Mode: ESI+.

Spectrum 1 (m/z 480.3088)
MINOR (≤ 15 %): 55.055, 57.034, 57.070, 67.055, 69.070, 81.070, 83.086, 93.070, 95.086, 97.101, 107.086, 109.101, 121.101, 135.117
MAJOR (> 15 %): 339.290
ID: Level 3: LPE 18:1 | C23H46NO7P | [M+H]+. Elutes at 6.3 min.
Assigned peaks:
  55.055: C4H7+
  57.034: C3H5O+
  57.070: C4H9+
  67.055: C5H7+
  69.070: C5H9+
  81.070: C6H9+
  83.086: C6H11+
  95.086: C7H11+
  97.101: C7H13+
  107.086: C8H11+
  109.101: C8H13+
  339.290: C21H39O3+

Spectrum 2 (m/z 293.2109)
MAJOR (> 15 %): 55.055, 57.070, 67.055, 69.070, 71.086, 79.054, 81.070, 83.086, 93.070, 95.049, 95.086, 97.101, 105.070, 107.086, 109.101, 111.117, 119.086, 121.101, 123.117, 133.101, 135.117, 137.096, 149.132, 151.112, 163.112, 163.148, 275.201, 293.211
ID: Ion formula C18H29O3+; adduct and structure open. Class: Fatty Acyls. (p = 1.00). Elutes at 6.4 min.
Assigned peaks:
  55.055: C4H7+
  57.070: C4H9+
  67.055: C5H7+
  69.070: C5H9+
  71.086: C5H11+
  79.054: C6H7+
  81.070: C6H9+
  83.086: C6H11+
  93.070: C7H9+
  95.049: C6H7O+
  95.086: C7H11+
  97.101: C7H13+
  105.070: C8H9+
  107.086: C8H11+
  109.101: C8H13+
  111.117: C8H15+
  119.086: C9H11+
  137.096: C9H13O+
  149.132: C11H17+
  151.112: C10H15O+
  163.112: C11H15O+
  163.148: C12H19+
  275.201: C18H27O2+ loss of H2O
  293.211: C18H29O3+ (precursor)

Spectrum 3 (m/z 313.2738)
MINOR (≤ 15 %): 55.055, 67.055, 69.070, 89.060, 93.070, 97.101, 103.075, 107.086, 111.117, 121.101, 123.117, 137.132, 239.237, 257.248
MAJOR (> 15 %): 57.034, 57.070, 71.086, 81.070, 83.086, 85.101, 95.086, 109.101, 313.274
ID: Ion formula C19H37O3+; adduct and structure open. Class: Glycerolipids. (p = 1.00). Elutes at 6.3 min.
Assigned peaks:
  55.055: C4H7+
  57.034: C3H5O+
  57.070: C4H9+
  67.055: C5H7+
  69.070: C5H9+
  71.086: C5H11+
  81.070: C6H9+
  83.086: C6H11+
  85.101: C6H13+
  95.086: C7H11+
  97.101: C7H13+
  103.075: C5H11O2+
  107.086: C8H11+
  109.101: C8H13+
  137.132: C10H17+
  239.237: C16H31O+ loss of C3H6O2
  257.248: C16H33O2+ loss of C3H4O
  313.274: C19H37O3+ (precursor)

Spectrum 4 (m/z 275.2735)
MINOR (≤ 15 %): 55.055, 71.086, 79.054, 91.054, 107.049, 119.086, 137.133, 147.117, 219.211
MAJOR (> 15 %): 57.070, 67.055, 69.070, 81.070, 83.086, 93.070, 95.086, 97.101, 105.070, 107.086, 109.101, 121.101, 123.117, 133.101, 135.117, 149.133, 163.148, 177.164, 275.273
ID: Ion formula C20H35+; adduct and structure open. (p = 1.00). Elutes at 6.4 min.
Assigned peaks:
  55.055: C4H7+
  57.070: C4H9+
  67.055: C5H7+
  69.070: C5H9+
  71.086: C5H11+
  79.054: C6H7+
  81.070: C6H9+
  83.086: C6H11+
  91.054: C7H7+
  93.070: C7H9+
  95.086: C7H11+
  97.101: C7H13+
  105.070: C8H9+
  107.086: C8H11+
  109.101: C8H13+
  119.086: C9H11+
  137.133: C10H17+
  149.133: C11H17+
  163.148: C12H19+
  177.164: C13H21+ loss of C7H14
  219.211: C16H27+ loss of C4H8
  275.273: C20H35+ (precursor)

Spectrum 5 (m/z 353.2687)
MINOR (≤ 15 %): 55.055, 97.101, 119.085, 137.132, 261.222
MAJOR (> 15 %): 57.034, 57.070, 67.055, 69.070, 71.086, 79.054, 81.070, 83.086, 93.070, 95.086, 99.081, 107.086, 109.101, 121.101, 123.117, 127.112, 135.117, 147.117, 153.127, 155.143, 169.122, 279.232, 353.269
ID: Ion formula C21H37O4+; adduct and structure open. (p = 1.00). Elutes at 6.3 min.
Assigned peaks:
  55.055: C4H7+
  57.034: C3H5O+
  57.070: C4H9+
  67.055: C5H7+
  69.070: C5H9+
  71.086: C5H11+
  79.054: C6H7+
  81.070: C6H9+
  83.086: C6H11+
  93.070: C7H9+
  95.086: C7H11+
  97.101: C7H13+
  99.081: C6H11O+
  107.086: C8H11+
  109.101: C8H13+
  119.085: C9H11+
  127.112: C8H15O+
  137.132: C10H17+
  153.127: C10H17O+
  155.143: C10H19O+
  169.122: C10H17O2+
  261.222: C18H29O+ loss of C3H8O3
  279.232: C18H31O2+ loss of C3H6O2
  353.269: C21H37O4+ (precursor)

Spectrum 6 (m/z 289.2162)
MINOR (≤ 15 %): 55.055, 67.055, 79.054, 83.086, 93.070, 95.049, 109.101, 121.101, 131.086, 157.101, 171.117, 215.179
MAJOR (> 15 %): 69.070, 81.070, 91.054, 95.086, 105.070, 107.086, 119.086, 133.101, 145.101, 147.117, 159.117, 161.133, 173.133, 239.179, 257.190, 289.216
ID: Ion formula C19H29O2+; adduct and structure open. (p = 1.00). Elutes at 6.2 min.
Assigned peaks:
  55.055: C4H7+
  67.055: C5H7+
  69.070: C5H9+
  79.054: C6H7+
  81.070: C6H9+
  83.086: C6H11+
  91.054: C7H7+
  93.070: C7H9+
  95.049: C6H7O+
  95.086: C7H11+
  105.070: C8H9+
  107.086: C8H11+
  109.101: C8H13+
  119.086: C9H11+
  131.086: C10H11+
  145.101: C11H13+
  157.101: C12H13+
  159.117: C12H15+
  161.133: C12H17+
  171.117: C13H15+
  173.133: C13H17+
  215.179: C16H23+ loss of C3H6O2
  239.179: C18H23+ loss of CH6O2
  257.190: C18H25O+ loss of CH4O
  289.216: C19H29O2+ (precursor)

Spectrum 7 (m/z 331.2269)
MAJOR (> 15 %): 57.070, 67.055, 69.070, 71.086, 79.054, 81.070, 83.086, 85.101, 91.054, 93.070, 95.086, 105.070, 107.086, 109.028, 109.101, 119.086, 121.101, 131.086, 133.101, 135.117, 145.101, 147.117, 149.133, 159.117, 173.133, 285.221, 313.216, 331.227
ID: Ion formula C21H31O3+; adduct and structure open. (p = 1.00). Elutes at 6.1 min.
Assigned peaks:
  57.070: C4H9+
  67.055: C5H7+
  69.070: C5H9+
  71.086: C5H11+
  79.054: C6H7+
  81.070: C6H9+
  83.086: C6H11+
  85.101: C6H13+
  91.054: C7H7+
  93.070: C7H9+
  95.086: C7H11+
  105.070: C8H9+
  107.086: C8H11+
  109.028: C6H5O2+
  109.101: C8H13+
  119.086: C9H11+
  131.086: C10H11+
  145.101: C11H13+
  149.133: C11H17+
  159.117: C12H15+
  173.133: C13H17+
  285.221: C20H29O+ loss of CH2O2
  313.216: C21H29O2+ loss of H2O
  331.227: C21H31O3+ (precursor)

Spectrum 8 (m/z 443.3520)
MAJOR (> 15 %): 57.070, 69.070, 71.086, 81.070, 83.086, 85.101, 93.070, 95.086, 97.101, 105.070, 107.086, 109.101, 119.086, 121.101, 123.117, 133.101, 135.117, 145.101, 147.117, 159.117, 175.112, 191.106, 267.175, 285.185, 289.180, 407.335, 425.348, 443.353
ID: Level 3: related to the [M+H-H2O]+ ion of cholestan-6-oxo-3,5-diol (LMST01010126), CC(C)CCCC(C)C1CCC2C3CC(=O)C4(O)CC(O)CCC4(C)C3CCC12C, with +C2H2O (+42.0106 Da). That gives C29H47O3+. The formula is firmer than the structure. Elutes at 6.2 min.
Assigned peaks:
  57.070: C4H9+
  69.070: C5H9+
  71.086: C5H11+
  81.070: C6H9+
  83.086: C6H11+
  93.070: C7H9+
  95.086: C7H11+
  97.101: C7H13+
  105.070: C8H9+
  107.086: C8H11+
  109.101: C8H13+
  119.086: C9H11+
  145.101: C11H13+
  159.117: C12H15+
  175.112: C12H15O+
  443.353: C29H47O3+ (precursor)

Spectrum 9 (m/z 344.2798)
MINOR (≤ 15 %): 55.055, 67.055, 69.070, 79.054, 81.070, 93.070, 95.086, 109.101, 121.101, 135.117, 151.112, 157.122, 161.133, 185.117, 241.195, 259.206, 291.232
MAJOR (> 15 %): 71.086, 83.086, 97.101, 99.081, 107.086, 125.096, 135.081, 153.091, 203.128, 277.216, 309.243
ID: Ion formula C19H38NO4+; adduct and structure open. Class: Fatty Acyls. (p = 0.97). Elutes at 6.3 min.
Assigned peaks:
  55.055: C4H7+
  67.055: C5H7+
  69.070: C5H9+
  71.086: C5H11+
  79.054: C6H7+
  81.070: C6H9+
  83.086: C6H11+
  93.070: C7H9+
  95.086: C7H11+
  97.101: C7H13+
  99.081: C6H11O+
  107.086: C8H11+
  109.101: C8H13+
  125.096: C8H13O+
  135.081: C9H11O+
  151.112: C10H15O+
  153.091: C9H13O2+
  157.122: C9H17O2+
  161.133: C12H17+
  185.117: C10H17O3+
  203.128: C10H19O4+
  241.195: C18H25+
  259.206: C18H27O+ loss of CH11NO3
  277.216: C18H29O2+ loss of CH9NO2
  291.232: C19H31O2+ loss of 2 H2O + NH3
  309.243: C19H33O3+ loss of H2O + NH3

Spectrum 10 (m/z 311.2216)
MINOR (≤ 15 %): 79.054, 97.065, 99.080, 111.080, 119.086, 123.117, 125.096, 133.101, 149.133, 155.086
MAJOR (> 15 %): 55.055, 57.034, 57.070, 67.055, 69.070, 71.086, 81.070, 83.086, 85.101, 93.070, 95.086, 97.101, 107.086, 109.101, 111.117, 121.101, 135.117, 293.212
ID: Level 3: related to FA 18:2;O, with +O -H2 (+13.9793 Da). Formula C18H30O4, [M+H]+. Probably CH2 oxidized to a carbonyl; the site is not known. The formula is firmer than the structure. Elutes at 6.1 min.
Assigned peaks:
  55.055: C4H7+
  57.070: C4H9+
  67.055: C5H7+
  69.070: C5H9+
  71.086: C5H11+
  79.054: C6H7+
  81.070: C6H9+
  83.086: C6H11+
  85.101: C6H13+
  93.070: C7H9+
  95.086: C7H11+
  97.065: C6H9O+
  97.101: C7H13+
  99.080: C6H11O+
  107.086: C8H11+
  109.101: C8H13+
  111.080: C7H11O+
  111.117: C8H15+
  119.086: C9H11+
  125.096: C8H13O+
  149.133: C11H17+
  293.212: C18H29O3+ loss of H2O

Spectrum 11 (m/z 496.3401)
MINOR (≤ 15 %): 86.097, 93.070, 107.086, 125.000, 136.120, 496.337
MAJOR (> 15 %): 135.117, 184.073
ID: Ion formula C24H51NO7P+; adduct and structure open. Class: Glycerophospholipids. (p = 1.00). Elutes at 6.2 min.
Assigned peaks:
  86.097: C5H12N+
  125.000: C2H6O4P+
  184.073: C5H15NO4P+
  496.337: C24H51NO7P+ (precursor)

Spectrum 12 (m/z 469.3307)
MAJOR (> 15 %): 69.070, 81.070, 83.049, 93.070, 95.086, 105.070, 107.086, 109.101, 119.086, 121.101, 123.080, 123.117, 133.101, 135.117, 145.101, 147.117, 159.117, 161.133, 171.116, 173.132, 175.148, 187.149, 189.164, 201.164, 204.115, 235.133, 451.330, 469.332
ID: Ion formula C30H45O4+; adduct and structure open. Class: Prenol lipids. (p = 1.00). Elutes at 6.3 min.
Assigned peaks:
  69.070: C5H9+
  81.070: C6H9+
  83.049: C5H7O+
  93.070: C7H9+
  95.086: C7H11+
  105.070: C8H9+
  107.086: C8H11+
  109.101: C8H13+
  119.086: C9H11+
  123.080: C8H11O+
  145.101: C11H13+
  159.117: C12H15+
  161.133: C12H17+
  171.116: C13H15+
  173.132: C13H17+
  175.148: C13H19+
  187.149: C14H19+
  189.164: C14H21+
  201.164: C15H21+
  204.115: C13H16O2+•
  235.133: C14H19O3+
  469.332: C30H45O4+ (precursor)

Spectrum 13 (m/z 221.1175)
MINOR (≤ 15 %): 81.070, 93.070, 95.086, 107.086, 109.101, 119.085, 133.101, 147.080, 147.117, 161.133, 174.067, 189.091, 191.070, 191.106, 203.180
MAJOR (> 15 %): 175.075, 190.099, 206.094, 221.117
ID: Ion formula C13H17O3+; adduct and structure open. (p = 1.00). Elutes at 6.1 min.
Assigned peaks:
  81.070: C6H9+
  95.086: C7H11+
  107.086: C8H11+
  147.080: C10H11O+ loss of C3H6O2
  175.075: C11H11O2+ loss of C2H6O
  189.091: C12H13O2+ loss of CH4O
  190.099: C12H14O2+•
  191.070: C11H11O3+ loss of C2H6
  191.106: C12H15O2+ loss of CH2O
  206.094: C12H14O3+•
  221.117: C13H17O3+ (precursor)

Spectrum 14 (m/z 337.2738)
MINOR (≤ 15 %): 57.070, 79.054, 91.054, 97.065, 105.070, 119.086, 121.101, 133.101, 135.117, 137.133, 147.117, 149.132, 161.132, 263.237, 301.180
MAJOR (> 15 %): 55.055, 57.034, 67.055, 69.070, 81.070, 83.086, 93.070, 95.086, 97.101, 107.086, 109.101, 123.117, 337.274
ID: Ion formula C21H37O3+; adduct and structure open. (p = 1.00). Elutes at 6.2 min.
Assigned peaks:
  55.055: C4H7+
  57.034: C3H5O+
  57.070: C4H9+
  67.055: C5H7+
  69.070: C5H9+
  79.054: C6H7+
  81.070: C6H9+
  83.086: C6H11+
  91.054: C7H7+
  93.070: C7H9+
  95.086: C7H11+
  97.065: C6H9O+
  97.101: C7H13+
  105.070: C8H9+
  107.086: C8H11+
  109.101: C8H13+
  119.086: C9H11+
  137.133: C10H17+
  149.132: C11H17+
  161.132: C12H17+
  263.237: C18H31O+ loss of C3H6O2
  337.274: C21H37O3+ (precursor)

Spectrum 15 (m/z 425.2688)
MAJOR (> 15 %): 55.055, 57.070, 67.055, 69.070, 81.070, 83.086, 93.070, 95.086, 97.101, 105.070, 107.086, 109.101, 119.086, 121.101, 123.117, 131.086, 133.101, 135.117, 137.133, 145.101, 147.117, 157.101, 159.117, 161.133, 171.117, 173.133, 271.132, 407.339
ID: Ion formula probably C27H37O4+. (p = 0.81). Elutes at 6.3 min.
Assigned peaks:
  55.055: C4H7+
  57.070: C4H9+
  67.055: C5H7+
  69.070: C5H9+
  81.070: C6H9+
  83.086: C6H11+
  93.070: C7H9+
  95.086: C7H11+
  97.101: C7H13+
  105.070: C8H9+
  107.086: C8H11+
  109.101: C8H13+
  119.086: C9H11+
  131.086: C10H11+
  137.133: C10H17+
  145.101: C11H13+
  157.101: C12H13+
  159.117: C12H15+
  161.133: C12H17+
  171.117: C13H15+
  173.133: C13H17+
  271.132: C17H19O3+

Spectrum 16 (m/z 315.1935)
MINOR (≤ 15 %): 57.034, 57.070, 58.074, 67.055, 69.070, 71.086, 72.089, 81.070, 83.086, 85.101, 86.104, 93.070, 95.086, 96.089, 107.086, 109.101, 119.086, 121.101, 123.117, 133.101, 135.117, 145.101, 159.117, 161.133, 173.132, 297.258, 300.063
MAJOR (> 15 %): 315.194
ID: Ion formula C18H28NaO3+; adduct and structure open. This ion alone may not settle the call. (p = 0.96). Elutes at 6.2 min.
Assigned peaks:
  57.034: C3H5O+
  57.070: C4H9+
  67.055: C5H7+
  69.070: C5H9+
  71.086: C5H11+
  81.070: C6H9+
  83.086: C6H11+
  85.101: C6H13+
  93.070: C7H9+
  95.086: C7H11+
  107.086: C8H11+
  109.101: C8H13+
  119.086: C9H11+
  145.101: C11H13+
  159.117: C12H15+
  161.133: C12H17+
  173.132: C13H17+
  315.194: C18H28NaO3+ (precursor)

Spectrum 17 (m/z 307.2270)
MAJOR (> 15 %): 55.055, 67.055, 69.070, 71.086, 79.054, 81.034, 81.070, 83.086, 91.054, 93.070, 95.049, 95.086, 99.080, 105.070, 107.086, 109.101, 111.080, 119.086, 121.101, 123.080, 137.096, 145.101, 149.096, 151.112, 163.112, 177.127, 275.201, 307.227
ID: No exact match. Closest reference: FA 18:3;O2 ([M+H-H2O]+ 293.2111), shifted by +14.0157 (+CH2). Ion formula C19H31O3+. Probably one more CH2 (methylated form or homolog); the site is not known. Treat the relationship as a lead only. Elutes at 6.2 min.
Assigned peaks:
  55.055: C4H7+
  67.055: C5H7+
  69.070: C5H9+
  79.054: C6H7+
  81.034: C5H5O+
  81.070: C6H9+
  83.086: C6H11+
  91.054: C7H7+
  93.070: C7H9+
  95.049: C6H7O+
  95.086: C7H11+
  99.080: C6H11O+
  105.070: C8H9+
  107.086: C8H11+
  109.101: C8H13+
  111.080: C7H11O+
  119.086: C9H11+
  123.080: C8H11O+
  137.096: C9H13O+
  145.101: C11H13+
  149.096: C10H13O+
  151.112: C10H15O+
  163.112: C11H15O+
  177.127: C12H17O+
  275.201: C18H27O2+ loss of CH4O
  307.227: C19H31O3+ (precursor)

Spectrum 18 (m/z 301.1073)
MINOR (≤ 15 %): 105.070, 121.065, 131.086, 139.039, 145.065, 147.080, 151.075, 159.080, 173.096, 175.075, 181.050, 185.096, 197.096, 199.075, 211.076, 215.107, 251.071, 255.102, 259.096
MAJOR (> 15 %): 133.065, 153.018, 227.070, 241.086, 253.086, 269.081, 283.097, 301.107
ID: Ion formula C17H17O5+; adduct and structure open. (p = 0.99). Elutes at 6.3 min.
Assigned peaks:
  105.070: C8H9+
  121.065: C8H9O+
  133.065: C9H9O+
  139.039: C7H7O3+
  145.065: C10H9O+
  151.075: C9H11O2+
  153.018: C7H5O4+
  159.080: C11H11O+
  173.096: C12H13O+
  175.075: C11H11O2+
  181.050: C9H9O4+
  197.096: C14H13O+
  199.075: C13H11O2+
  211.076: C14H11O2+ loss of C3H6O3
  215.107: C14H15O2+ loss of C3H2O3
  227.070: C14H11O3+ loss of C3H6O2
  241.086: C15H13O3+ loss of C2H4O2
  253.086: C16H13O3+ loss of CH4O2
  259.096: C15H15O4+ loss of C2H2O
  269.081: C16H13O4+ loss of CH4O
  283.097: C17H15O4+ loss of H2O
  301.107: C17H17O5+ (precursor)

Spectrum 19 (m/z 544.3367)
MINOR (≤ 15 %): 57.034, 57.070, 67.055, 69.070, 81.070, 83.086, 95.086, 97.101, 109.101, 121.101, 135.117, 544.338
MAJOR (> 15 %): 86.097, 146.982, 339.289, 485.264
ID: [M+Na]+ of LPC 18:1, C26H52NO7P. (p = 0.90). Elutes at 6.3 min.
Assigned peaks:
  67.055: C5H7+
  69.070: C5H9+
  81.070: C6H9+
  83.086: C6H11+
  86.097: C5H12N+
  95.086: C7H11+
  97.101: C7H13+
  109.101: C8H13+
  146.982: C2H5NaO4P+
  339.289: C21H39O3+
  485.264: C23H43NaO7P+ loss of C3H9N
  544.338: C26H52NNaO7P+ (precursor)

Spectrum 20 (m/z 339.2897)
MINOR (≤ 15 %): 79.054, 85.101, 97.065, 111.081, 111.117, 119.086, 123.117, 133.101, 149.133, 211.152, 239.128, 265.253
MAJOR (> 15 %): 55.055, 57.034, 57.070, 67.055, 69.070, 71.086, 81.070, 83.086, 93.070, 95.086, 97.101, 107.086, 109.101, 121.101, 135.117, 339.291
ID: C21H39O3+; most likely C21H40O4 as [M+H-H2O]+. No structure assigned. Class: Glycerolipids. (p = 0.96). Elutes at 6.2 min.
Assigned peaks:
  55.055: C4H7+
  57.034: C3H5O+
  57.070: C4H9+
  67.055: C5H7+
  69.070: C5H9+
  71.086: C5H11+
  79.054: C6H7+
  81.070: C6H9+
  83.086: C6H11+
  85.101: C6H13+
  93.070: C7H9+
  95.086: C7H11+
  97.065: C6H9O+
  97.101: C7H13+
  107.086: C8H11+
  109.101: C8H13+
  111.081: C7H11O+
  111.117: C8H15+
  119.086: C9H11+
  149.133: C11H17+
  265.253: C18H33O+ loss of C3H6O2
  339.291: C21H39O3+ (precursor)

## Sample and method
Source given for the study: environmental samples
Acquired on: Q Exactive
Method: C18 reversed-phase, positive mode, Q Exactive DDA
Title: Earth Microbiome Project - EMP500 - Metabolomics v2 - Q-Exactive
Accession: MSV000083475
